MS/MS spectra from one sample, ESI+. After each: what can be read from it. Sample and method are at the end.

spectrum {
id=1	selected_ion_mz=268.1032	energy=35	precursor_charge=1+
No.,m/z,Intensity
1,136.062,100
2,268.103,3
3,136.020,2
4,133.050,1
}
The ion is C10H14N5O4+. RT 3.5 min.
Possible structures for C10H13N5O4 [M+H]+ (probability): Adenosine, Nc1ncnc2c1ncn2C1OC(CO)C(O)C1O, p=0.27; 2-(hydroxymethyl)-5-(2-imino-1H-purin-9-yl)oxolane-3,4-diol, N=c1nc2c(c[nH]1)ncn2C1OC(CO)C(O)C1O, p=0.07; not listed, p=0.66
Peak formulas, by exact mass: 136.062 C5H6N5+; 268.103 C10H14N5O4+ precursor

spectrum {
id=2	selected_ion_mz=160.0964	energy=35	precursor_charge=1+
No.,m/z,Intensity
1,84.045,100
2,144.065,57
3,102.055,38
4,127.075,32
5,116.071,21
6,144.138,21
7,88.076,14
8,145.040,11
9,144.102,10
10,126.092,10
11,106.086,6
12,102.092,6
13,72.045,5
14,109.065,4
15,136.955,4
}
Likely formula C7H13NO3 ([M+H]+, ion C7H14NO3+). RT 3.4 min.
Possible structures for C7H13NO3 [M+H]+ (probability): 2-(butanoylamino)propanoic acid, CCCC(=O)NC(C)C(=O)O, p=0.09; 2-(4-oxopentan-2-ylamino)acetic acid, CC(=O)CC(C)NCC(=O)O, p=0.03; not listed, p=0.88
Peak formulas, by exact mass: 72.045 C3H6NO+; 84.045 C4H6NO+; 88.076 C4H10NO+; 102.055 C4H8NO2+; 102.092 C5H12NO+; 106.086 C4H12NO2+; 116.071 C5H10NO2+; 144.065 C6H10NO3+

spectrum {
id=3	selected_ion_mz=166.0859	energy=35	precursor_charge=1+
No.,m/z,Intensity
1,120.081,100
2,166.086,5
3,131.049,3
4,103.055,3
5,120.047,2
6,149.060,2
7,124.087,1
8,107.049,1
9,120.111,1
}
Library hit: Phenylalanine; C9H11NO2; [M+H]+; NC(Cc1ccccc1)C(=O)O. Belongs to Carboxylic acids and derivatives. RT 3.5 min.
Peak formulas, by exact mass: 103.055 C8H7+; 107.049 C7H7O+; 120.081 C8H10N+; 131.049 C9H7O+; 149.060 C9H9O2+; 166.086 C9H12NO2+ precursor

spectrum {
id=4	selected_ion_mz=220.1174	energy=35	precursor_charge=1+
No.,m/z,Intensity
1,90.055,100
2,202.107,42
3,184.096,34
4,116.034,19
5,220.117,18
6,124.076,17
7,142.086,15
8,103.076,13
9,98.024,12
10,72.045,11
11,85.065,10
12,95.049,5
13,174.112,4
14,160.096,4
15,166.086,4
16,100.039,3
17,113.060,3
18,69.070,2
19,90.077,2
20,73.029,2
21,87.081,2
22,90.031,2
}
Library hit: pantothenic acid; C9H17NO5; [M+H]+; CC(C)(CO)C(O)C(=O)NCCC(=O)O. Class: Organic oxygen compounds > Organooxygen compounds. RT 3.3 min.
Peak formulas, by exact mass: 69.070 C5H9+; 72.045 C3H6NO+; 73.029 C3H5O2+; 85.065 C5H9O+; 87.081 C5H11O+; 90.055 C3H8NO2+; 95.049 C6H7O+; 98.024 C4H4NO2+; 100.039 C4H6NO2+; 103.076 C5H11O2+ from *C(O)C(C)(C)CO; 113.060 C6H9O2+; 116.034 C4H6NO3+ from *C(=O)NCCC(=O)O; 124.076 C7H10NO+; 142.086 C7H12NO2+; 160.096 C7H14NO3+ from *CNC(=O)C(O)C(C)(C)CO; 166.086 C9H12NO2+; 174.112 C8H16NO3+; 184.096 C9H14NO3+; 202.107 C9H16NO4+; 220.117 C9H18NO5+ precursor

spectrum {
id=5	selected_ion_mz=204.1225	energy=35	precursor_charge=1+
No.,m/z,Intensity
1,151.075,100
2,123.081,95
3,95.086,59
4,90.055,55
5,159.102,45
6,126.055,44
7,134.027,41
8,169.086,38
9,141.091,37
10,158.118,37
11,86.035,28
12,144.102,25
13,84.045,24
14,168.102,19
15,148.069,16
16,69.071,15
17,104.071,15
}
The ion is C9H18NO4+. RT 3.3 min.
Peak formulas, by exact mass: 69.071 C5H9+; 84.045 C4H6NO+; 90.055 C3H8NO2+; 95.086 C7H11+; 104.071 C4H10NO2+; 123.081 C8H11O+; 126.055 C6H8NO2+; 141.091 C8H13O2+; 144.102 C7H14NO2+; 151.075 C9H11O2+; 158.118 C8H16NO2+; 159.102 C8H15O3+; 168.102 C9H14NO2+; 169.086 C9H13O3+

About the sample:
Sample origin: Mus musculus
MS platform: Thermo Q Exactive Orbitrap
This injection: treatment: 13C-glucose infusion of dam for 3 hours; time: embryonic day 10; genotype: Akita diabetic dam; health: diabetic pregnancy (hyperglycemic); material: fetal heart
Title: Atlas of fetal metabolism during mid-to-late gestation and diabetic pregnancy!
